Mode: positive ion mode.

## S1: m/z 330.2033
strong (>30%): 86.0970 [C5H12N+] 199.1078 [C9H15N2O3+]
medium (5-30%): 100.0397 [C4H6NO2+] 118.0865 [C5H12NO2+] 130.0864 [C6H12NO2+] 132.1020 [C6H14NO2+] 154.0863 [C8H12NO2+] 168.1384 [C10H18NO+] 171.1128 [C8H15N2O2+] 172.0968 [C8H14NO3+] 185.1286 [C9H17N2O2+] 213.1234 [C10H17N2O3+] 214.1437 [C11H20NO3+] 231.1703 [C11H23N2O3+] 285.1808 [C14H25N2O4+] 313.1758 [C15H25N2O5+]
weak (<5%): 112.0760 [C6H10NO+] 126.0915 168.1019 [C9H14NO2+] 186.1126 217.0972 239.1754
Interpretation: Ion C15H28N3O5+, likely [M+H]+ of C15H27N3O5; structure open. Estimated probability 0.73. RT 3.8 min.

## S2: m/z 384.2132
strong (>30%): 86.0971 [C5H12N+] 126.0552 [C6H8NO2+] 225.1233 [C11H17N2O3+] 239.1391 [C12H19N2O3+]
medium (5-30%): 118.0866 [C5H12NO2+] 128.0709 [C6H10NO2+] 132.1022 [C6H14NO2+] 154.0500 [C7H8NO3+] 207.1131 [C11H15N2O2+] 221.1289 [C12H17N2O2+] 237.0847 253.1186 [C12H17N2O4+]
weak (<5%): 84.0815 89.0602 98.0607 [C5H8NO+] 112.0762 138.0912 225.1600 267.1340 [C13H19N2O4+] 271.1445 343.0549 366.2052
Interpretation: Formula only (level 4): C18H29N3O6, [M+H]+. RT 3.9 min.

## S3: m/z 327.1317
strong (>30%): 180.0633 [C7H11NNaO3+] 327.1318 [C16H20N2NaO4+ precursor]
medium (5-30%): 162.0527 [C7H9NNaO2+] 168.1020 [C9H14NO2+] 196.0970 [C10H14NO3+] 198.1126 [C10H16NO3+] 230.1388
weak (<5%): 86.0970 [C5H12N+] 99.0445 [C5H7O2+] 132.1019 140.0708 152.1071 152.1435 184.1333 188.0684 229.1550
Interpretation: Ion C16H20N2NaO4+, likely [M+Na]+ of C16H20N2O4; structure open. Estimated probability 0.93. RT 3.9 min.

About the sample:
Organism or sample type: Alteromonas
Mass spectrometer: Q Exactive
Preparation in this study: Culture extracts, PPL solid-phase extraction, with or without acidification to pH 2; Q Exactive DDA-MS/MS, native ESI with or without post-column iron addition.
Medium: iron-free medium
Extract: PPL SPE, acidified to pH 2
Genotype: wild type
Method: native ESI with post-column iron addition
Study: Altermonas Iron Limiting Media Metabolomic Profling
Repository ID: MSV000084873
